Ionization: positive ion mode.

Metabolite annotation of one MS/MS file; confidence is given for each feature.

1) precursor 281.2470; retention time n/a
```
55.055; 59.8 C4H7+
57.070; 63.9 C4H9+
67.054; 100.0 C5H7+
69.070; 68.0 C5H9+
71.086; 45.9 C5H11+
79.054; 17.4 C6H7+
81.070; 91.1 C6H9+
83.086; 60.4 C6H11+
95.086; 93.3 C7H11+
109.101; 32.2 C8H13+
121.101; 9.1 C9H13+
194.118; 32.8
195.104; 20.8
266.999; 10.2
```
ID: Ion formula C18H33O2+; adduct and structure open. Confidence 1.00.

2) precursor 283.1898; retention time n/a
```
55.055; 26.1 C4H7+
67.054; 55.6 C5H7+
69.070; 29.7 C5H9+
79.054; 29.4 C6H7+
81.070; 58.2 C6H9+
83.085; 19.2 C6H11+
91.054; 27.5 C7H7+
93.036; 23.8
93.070; 24.6 C7H9+
95.085; 51.2 C7H11+
107.085; 21.5 C8H11+
109.101; 34.6 C8H13+
195.138; 100.0 C12H19O2+ (C4H8O2 lost)
195.174; 29.9 C13H23O+ (C3H4O3 lost)
```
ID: Ion formula C16H27O4+; adduct and structure open. Confidence 0.99.

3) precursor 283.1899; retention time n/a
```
55.055; 33.4 C4H7+
57.070; 64.3 C4H9+
67.054; 47.3 C5H7+
79.054; 46.8 C6H7+
81.034; 72.1 C5H5O+
81.070; 100.0 C6H9+
91.054; 39.1 C7H7+
93.070; 37.7 C7H9+
95.049; 30.2 C6H7O+
95.086; 40.7 C7H11+
123.117; 31.0 C9H15+
127.112; 31.3 C8H15O+
147.117; 32.4 C11H15+
195.175; 50.6 C13H23O+ (C3H4O3 lost)
```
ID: Ion formula C16H27O4+; adduct and structure open. Confidence 0.99.

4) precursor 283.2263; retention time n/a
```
55.055; 40.2 C4H7+
57.070; 58.8 C4H9+
67.054; 72.0 C5H7+
69.070; 48.5 C5H9+
71.086; 31.4 C5H11+
79.054; 44.5 C6H7+
81.070; 100.0 C6H9+
83.086; 30.2 C6H11+
91.054; 20.3 C7H7+
93.070; 43.2 C7H9+
95.086; 88.4 C7H11+
107.086; 25.1 C8H11+
109.101; 43.9 C8H13+
265.215; 33.6 C17H29O2+ (H2O lost)
```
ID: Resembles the [M+H]+ spectrum of FA 16:1 (m/z 255.2319); the precursor differs by +CO. Likely C17H30O3, observed as [M+H]+. Treat the relationship as a lead only.

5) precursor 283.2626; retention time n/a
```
55.055; 3.0 C4H7+
57.070; 16.0 C4H9+
67.054; 5.5 C5H7+
69.070; 5.7 C5H9+
71.049; 9.0 C4H7O+
71.086; 8.9 C5H11+
81.070; 6.3 C6H9+
83.085; 2.5 C6H11+
85.029; 4.6 C4H5O2+
85.101; 4.6 C6H13+
87.044; 14.2 C4H7O2+
95.085; 7.2 C7H11+
97.065; 5.4 C6H9O+
283.263; 100.0 precursor
```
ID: Ion formula C18H35O2+; adduct and structure open. Confidence 1.00.
Structure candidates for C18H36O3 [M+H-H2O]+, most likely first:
- 2-Hydroxyethyl palmitate, CCCCCCCCCCCCCCCC(=O)OCCO 27%
- other 73%

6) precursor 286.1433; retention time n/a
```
69.070; 7.8 C5H9+
84.081; 3.6 C5H10N+ tetrahydropyridinium (piperidine type)
86.097; 4.0 C5H12N+ (piece *N1CCCCC1)
112.076; 6.7 C6H10NO+ (piece *C(=O)N1CCCCC1)
115.054; 68.1 C9H7+
135.044; 36.6 C8H7O2+
143.049; 25.3 C10H7O+
159.044; 4.9 C10H7O2+
171.044; 14.5 C11H7O2+
173.060; 6.5 C11H9O2+ (piece *C=CC=Cc1ccc2c(c1)OCO2)
195.137; 3.8
201.055; 100.0 C12H9O3+ (piece *C(=O)C=CC=Cc1ccc2c(c1)OCO2)
286.143; 31.1 precursor
```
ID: Putatively Piperine (C17H19NO3, [M+H]+): O=C(C=CC=Cc1ccc2c(c1)OCO2)N1CCCCC1

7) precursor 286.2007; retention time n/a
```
55.055; 3.0
60.081; 6.7 C3H10N+
85.029; 100.0 C4H5O2+
139.006; 3.9
227.128; 4.2 C12H19O4+ (C3H9N lost)
286.201; 7.4 precursor
```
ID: Ion formula C15H28NO4+; adduct and structure open. Confidence 1.00.

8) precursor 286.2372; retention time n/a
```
57.070; 36.7 C4H9+
58.065; 100.0
67.054; 26.4 C5H7+
71.086; 37.7 C5H11+
79.054; 16.0 C6H7+
81.070; 15.7 C6H9+
91.054; 12.1 C7H7+
93.070; 23.8 C7H9+
95.049; 22.8 C6H7O+
135.080; 11.9 C9H11O+
139.006; 50.1
141.128; 16.1 C9H17O+
195.138; 15.5
251.201; 36.2 C16H27O2+ (H2O + NH3 lost)
```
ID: Ion formula C16H32NO3+; adduct and structure open. Confidence 0.93.

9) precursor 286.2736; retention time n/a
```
58.065; 100.0 C3H8N+
59.069; 10.8
69.064; 10.9
72.937; 13.0
90.948; 7.9
113.964; 8.6
118.086; 4.3 C5H12NO2+
131.974; 3.2
139.006; 3.6
180.887; 7.0
208.883; 7.7
226.894; 13.2
```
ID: Ion formula C17H36NO2+; adduct and structure open. Confidence 0.97.

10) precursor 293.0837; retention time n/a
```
65.039; 68.8 C5H5+
67.054; 22.9 C5H7+
79.054; 24.7 C6H7+
81.034; 28.5 C5H5O+
81.070; 50.0 C6H9+
91.054; 25.9 C7H7+
95.049; 65.6 C6H7O+
95.085; 23.9 C7H11+
99.044; 19.9 C5H7O2+
109.028; 36.9 C6H5O2+
111.044; 39.1 C6H7O2+
121.040; 80.1
156.995; 100.0 C6H5O3S+
251.037; 21.9 C12H11O4S+ (C3H6 lost)
```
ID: Ion C15H17O4S+, likely [M+H]+ of C15H16O4S; structure open. Confidence 0.97.
Structure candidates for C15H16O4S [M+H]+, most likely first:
- 4-((4-Isopropoxyphenyl)sulfonyl)phenol, CC(C)Oc1ccc(S(=O)(=O)c2ccc(O)cc2)cc1 21%
- 4-(4-hydroxyphenyl)sulfonyl-2-propan-2-ylphenol, CC(C)c1cc(S(=O)(=O)c2ccc(O)cc2)ccc1O 4%
- other 75%

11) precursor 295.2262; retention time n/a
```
55.055; 44.0 C4H7+
57.070; 45.0 C4H9+
67.054; 88.5 C5H7+
69.070; 49.8 C5H9+
71.049; 36.6 C4H7O+
79.054; 67.3 C6H7+
81.070; 100.0 C6H9+
91.054; 36.8 C7H7+
93.070; 51.3 C7H9+
95.049; 40.1 C6H7O+
95.086; 75.0 C7H11+
99.044; 32.2 C5H7O2+
107.086; 30.2 C8H11+
277.216; 27.0 C18H29O2+ (H2O lost)
```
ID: Ion formula C18H31O3+; adduct and structure open. Confidence 1.00.

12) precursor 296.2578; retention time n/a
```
55.055; 44.0 C4H7+
57.070; 100.0 C4H9+
67.054; 88.1 C5H7+
69.070; 37.1 C5H9+
79.054; 67.3 C6H7+
81.070; 92.7 C6H9+
83.085; 38.0 C6H11+
93.070; 54.1 C7H9+
95.085; 66.1 C7H11+
107.086; 41.7 C8H11+
109.101; 41.7 C8H13+
121.101; 39.2 C9H13+
127.112; 29.5 C8H15O+
135.116; 40.5 C10H15+
```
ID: Ion formula C18H34NO2+; adduct and structure open. Confidence 0.99.

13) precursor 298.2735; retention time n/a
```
55.055; 57.7 C4H7+
57.070; 74.8 C4H9+
67.054; 98.8 C5H7+
69.070; 71.2 C5H9+
71.086; 36.3 C5H11+
79.054; 52.4 C6H7+
81.070; 100.0 C6H9+
83.086; 50.7 C6H11+
95.086; 86.0 C7H11+
97.101; 33.4 C7H13+
105.070; 33.3 C8H9+
109.101; 37.2 C8H13+
195.138; 54.8
195.175; 91.5 C13H23O+
```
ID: Ion formula C18H36NO2+; adduct and structure open. Confidence 1.00.

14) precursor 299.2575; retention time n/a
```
55.055; 34.2 C4H7+
57.070; 22.7 C4H9+
67.054; 26.0 C5H7+
68.946; 72.3
69.070; 53.7 C5H9+
71.085; 6.5 C5H11+
79.054; 8.1 C6H7+
81.070; 30.2 C6H9+
83.085; 25.3 C6H11+
95.085; 22.0 C7H11+
97.101; 20.2 C7H13+
195.122; 12.3
195.174; 100.0 C13H23O+
196.091; 7.8
```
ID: Ion formula C18H35O3+; adduct and structure open. Confidence 1.00.

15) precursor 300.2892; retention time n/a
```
55.055; 19.1 C4H7+
57.070; 16.5 C4H9+
58.065; 43.9 C3H8N+
67.054; 16.8 C5H7+
69.070; 26.6 C5H9+
79.054; 10.7 C6H7+
81.070; 14.2 C6H9+
83.086; 11.1 C6H11+
91.054; 12.5 C7H7+
104.071; 18.5 C4H10NO2+
195.138; 28.6
195.175; 18.0
240.268; 100.0 C16H34N+ (C2H4O2 lost)
300.290; 60.5 precursor
```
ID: Ion C18H38NO2+, likely [M+H]+ of C18H37NO2; structure open. Confidence 0.91.

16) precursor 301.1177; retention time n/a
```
169.077; 7.6 C11H9N2+
197.070; 14.5 C12H9N2O+
198.079; 17.1 C12H10N2O+•
211.086; 13.4 C13H11N2O+ (C3H6O3 lost)
212.094; 12.6 C13H12N2O+•
213.102; 19.1 C13H13N2O+ (C3H4O3 lost)
225.065; 11.6 C13H9N2O2+ (C3H8O2 lost)
226.073; 34.1 C13H10N2O2+•
227.118; 15.4 C14H15N2O+ (C2H2O3 lost)
229.096; 14.1 C13H13N2O2+ (C3H4O2 lost)
240.089; 18.0 C14H12N2O2+•
241.097; 100.0 C14H13N2O2+ (C2H4O2 lost)
255.113; 47.6 C15H15N2O2+ (CH2O2 lost)
283.107; 19.9 C16H15N2O3+ (H2O lost)
```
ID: Ion C16H17N2O4+, likely [M+H]+ of C16H16N2O4; structure open. Confidence 0.86.

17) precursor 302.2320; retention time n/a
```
55.054; 35.8 C4H7+
67.054; 74.1 C5H7+
69.070; 10.9 C5H9+
81.070; 43.2 C6H9+
83.085; 19.2 C6H11+
85.028; 100.0 C4H5O2+
91.054; 10.9 C7H7+
95.086; 63.4 C7H11+
97.101; 12.7 C7H13+
109.101; 18.7 C8H13+
175.148; 11.0 C13H19+
194.117; 13.5
195.138; 11.3
196.044; 11.3
```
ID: Ion formula C16H32NO4+; adduct and structure open. Confidence 0.98.

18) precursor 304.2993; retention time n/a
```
58.065; 24.0 C3H8N+
65.039; 4.0
91.054; 100.0 C7H7+
212.237; 18.6 C14H30N+ (C7H8 lost)
304.299; 38.4 precursor
```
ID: Benzododecinium, CCCCCCCCCCCC[N+](C)(C)Cc1ccccc1 or a close isomer (C21H38N, [M]+). Confidence 0.97.
Structure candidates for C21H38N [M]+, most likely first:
- Benzododecinium, CCCCCCCCCCCC[N+](C)(C)Cc1ccccc1 97%
- other 3%

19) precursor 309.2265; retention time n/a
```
57.034; 4.2 C3H5O+
59.049; 100.0 C3H7O+
117.090; 3.9
```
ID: Ion C15H33O6+, likely [M+H]+ of C15H32O6; structure open. Class: Organooxygen compounds. Confidence 1.00.
Structure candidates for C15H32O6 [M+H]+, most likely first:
- PPG (5), CC(O)COC(C)COC(C)COC(C)COC(C)CO 28%
- CC(O)COCC(C)OC(C)COCC(C)OC(C)CO 8%
- CC(O)COC(C)COCC(C)OCC(C)OCC(C)O 4%
- OCCCOCCCOCCCOCCCOCCCO 3%
- other 57%

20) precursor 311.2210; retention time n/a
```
55.055; 36.3 C4H7+
57.070; 43.4 C4H9+
61.028; 47.3 C2H5O2+
63.007; 36.0 CH3O3+
67.054; 81.2 C5H7+
69.070; 39.0 C5H9+
79.039; 100.0 C2H7O3+
79.054; 45.3 C6H7+
81.070; 86.9 C6H9+
91.054; 41.7 C7H7+
95.049; 36.5 C6H7O+
95.085; 63.1 C7H11+
195.137; 60.5 C12H19O2+
195.174; 93.4 C13H23O+
```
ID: Ion formula C18H31O4+; adduct and structure open. Confidence 0.99.

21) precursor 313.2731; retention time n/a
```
55.055; 15.2 C4H7+
57.034; 35.1 C3H5O+
57.070; 100.0 C4H9+
67.054; 27.1 C5H7+
69.070; 21.4 C5H9+
71.086; 73.7 C5H11+
81.070; 31.3 C6H9+
83.086; 22.4 C6H11+
85.101; 36.6 C6H13+
89.060; 7.2
95.086; 39.6 C7H11+
97.101; 10.5 C7H13+
109.101; 14.7 C8H13+
313.273; 31.7 precursor
```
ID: Ion formula C19H37O3+; adduct and structure open. Confidence 1.00.

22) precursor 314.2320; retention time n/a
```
70.012; 8.6
85.028; 100.0 C4H5O2+
```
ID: acylcarnitine; CAR 10:1; C17H31NO4; [M+H]+. The chain is known only by its carbons and double bonds.

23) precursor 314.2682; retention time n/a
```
55.055; 55.4 C4H7+
57.070; 76.9 C4H9+
67.054; 76.2 C5H7+
69.070; 45.5 C5H9+
71.049; 52.7 C4H7O+
71.086; 54.9 C5H11+
79.054; 59.6 C6H7+
81.070; 74.5 C6H9+
91.054; 27.2 C7H7+
93.070; 27.0 C7H9+
95.086; 100.0 C7H11+
187.111; 96.3
195.138; 48.3
279.231; 77.8 C18H31O2+ (H2O + NH3 lost)
```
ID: Lipid FA 18:2;O (C18H32O3, [M+NH4]+); chains and positions are not fixed. Confidence 0.93.

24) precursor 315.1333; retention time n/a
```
167.073; 10.5 C12H9N+•
183.091; 16.7 C12H11N2+
199.085; 10.2
199.122; 14.5 C13H15N2+
210.092; 36.7 C14H12NO+
211.085; 10.5 C10H13NO4+•
212.094; 29.6 C13H12N2O+•
213.101; 16.4
224.107; 13.9 C15H14NO+ (C2H5NO3 lost)
227.118; 100.0 C14H15N2O+ (C3H4O3 lost)
255.112; 59.5 C15H15N2O2+ (C2H4O2 lost)
269.129; 32.0 C16H17N2O2+ (CH2O2 lost)
272.114; 18.7 C15H16N2O3+•
287.139; 19.5 C16H19N2O3+ (CO lost)
```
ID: Ion C17H19N2O4+, likely [M+H]+ of C17H18N2O4; structure open. Confidence 0.92.
Structure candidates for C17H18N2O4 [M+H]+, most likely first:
- C=CC1=C(C)C(=O)NC1=Cc1[nH]c(C=O)c(CCC(=O)O)c1C 18%
- C=CC1=C(C)C(=Cc2[nH]c(C=O)c(CCC(=O)O)c2C)NC1=O 9%
- other 73%

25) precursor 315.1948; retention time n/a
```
91.054; 6.0 C7H7+
117.070; 12.8 C9H9+
129.070; 6.8 C10H9+
131.086; 7.6 C10H11+
145.064; 8.5 C10H9O+
147.080; 6.3 C10H11O+
157.065; 7.6 C11H9O+
171.080; 11.7 C12H11O+
187.112; 100.0 C13H15O+
195.174; 7.2
199.111; 7.8 C14H15O+
213.127; 7.5 C15H17O+
269.189; 5.1 C19H25O+ (CH2O2 lost)
315.195; 15.5 precursor
```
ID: C20H26O3, [M+H]+: 1,4a-dimethyl-9-oxo-7-propan-2-yl-3,4,10,10a-tetrahydro-2H-phenanthrene-1-carboxylic acid or an isomer (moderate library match). CC(C)c1ccc2c(c1)C(=O)CC1C(C)(C(=O)O)CCCC21C

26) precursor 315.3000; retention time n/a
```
57.070; 7.3 C4H9+
102.091; 19.5 C5H12NO+
158.154; 100.0 C9H20NO+
195.138; 5.3
```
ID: Ion formula C18H39N2O2+; adduct and structure open. Confidence 0.98.

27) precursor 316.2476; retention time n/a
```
60.081; 8.2 C3H10N+
85.029; 100.0 C4H5O2+
257.175; 3.9 C14H25O4+ (C3H9N lost)
316.248; 6.3 precursor
```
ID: CAR 10:0, C17H33NO4, [M+H]+ (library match).

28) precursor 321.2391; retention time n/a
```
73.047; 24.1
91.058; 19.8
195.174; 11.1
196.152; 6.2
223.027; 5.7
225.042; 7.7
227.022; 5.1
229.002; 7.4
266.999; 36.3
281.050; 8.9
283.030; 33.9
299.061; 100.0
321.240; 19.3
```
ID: No annotation.

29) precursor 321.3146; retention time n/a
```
55.055; 61.5 C4H7+
57.070; 27.5 C4H9+
67.054; 50.1 C5H7+
69.070; 100.0 C5H9+
71.086; 17.2 C5H11+
79.054; 19.0 C6H7+
81.070; 65.1 C6H9+
83.086; 68.6 C6H11+
93.070; 20.3 C7H9+
95.086; 59.1 C7H11+
97.101; 51.3 C7H13+
109.101; 30.8 C8H13+
121.101; 17.1 C9H13+
321.314; 17.1 precursor
```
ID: Ion formula C22H41O+; adduct and structure open. Confidence 1.00.

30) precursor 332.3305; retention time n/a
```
58.065; 30.3 C3H8N+
65.039; 3.4
69.960; 3.3
91.054; 100.0 C7H7+
98.984; 6.6
194.117; 3.2
230.046; 9.6
240.268; 16.3 C16H34N+ (C7H8 lost)
332.331; 39.4 precursor
```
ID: Benzyl-dimethyl-tetradecylammonium, CCCCCCCCCCCCCC[N+](C)(C)Cc1ccccc1 or a close isomer (C23H42N, [M]+). Confidence 0.94.
Structure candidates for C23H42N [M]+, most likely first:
- Benzyl-dimethyl-tetradecylammonium, CCCCCCCCCCCCCC[N+](C)(C)Cc1ccccc1 94%
- other 6%

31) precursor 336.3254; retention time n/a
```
55.055; 62.8 C4H7+
57.070; 25.4 C4H9+
67.054; 68.1 C5H7+
69.070; 100.0 C5H9+
79.054; 18.5 C6H7+
81.070; 82.5 C6H9+
83.086; 55.5 C6H11+
93.070; 20.1 C7H9+
95.086; 86.1 C7H11+
97.101; 32.6 C7H13+
107.085; 17.5 C8H11+
109.101; 46.4 C8H13+
121.101; 15.4 C9H13+
319.299; 19.4 C22H39O+ (NH3 lost)
```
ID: Ion formula C22H42NO+; adduct and structure open. Confidence 0.99.

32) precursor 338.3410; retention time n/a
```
55.055; 56.1 C4H7+
57.070; 61.4 C4H9+
67.054; 29.5 C5H7+
69.070; 100.0 C5H9+
71.086; 39.8 C5H11+
81.070; 41.0 C6H9+
83.086; 77.2 C6H11+
93.070; 22.3 C7H9+
95.086; 37.4 C7H11+
97.065; 23.4 C6H9O+
97.101; 53.8 C7H13+
100.076; 19.2 C5H10NO+
121.101; 20.4 C9H13+
135.117; 21.8 C10H15+
```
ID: [M+H]+ of FA 22:1 amide, C22H43NO; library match, given at the level the spectrum supports.

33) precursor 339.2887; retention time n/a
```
55.055; 67.4 C4H7+
57.034; 30.2 C3H5O+
57.070; 33.3 C4H9+
67.054; 55.9 C5H7+
69.070; 100.0 C5H9+
79.054; 27.0 C6H7+
81.070; 61.8 C6H9+
83.086; 65.2 C6H11+
93.070; 26.1 C7H9+
95.086; 56.0 C7H11+
97.101; 39.8 C7H13+
109.101; 25.1 C8H13+
121.101; 25.6 C9H13+
135.117; 19.3 C10H15+
```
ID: Ion C21H39O3+, likely [M+H-H2O]+ of C21H40O4; structure open. Confidence 0.98.
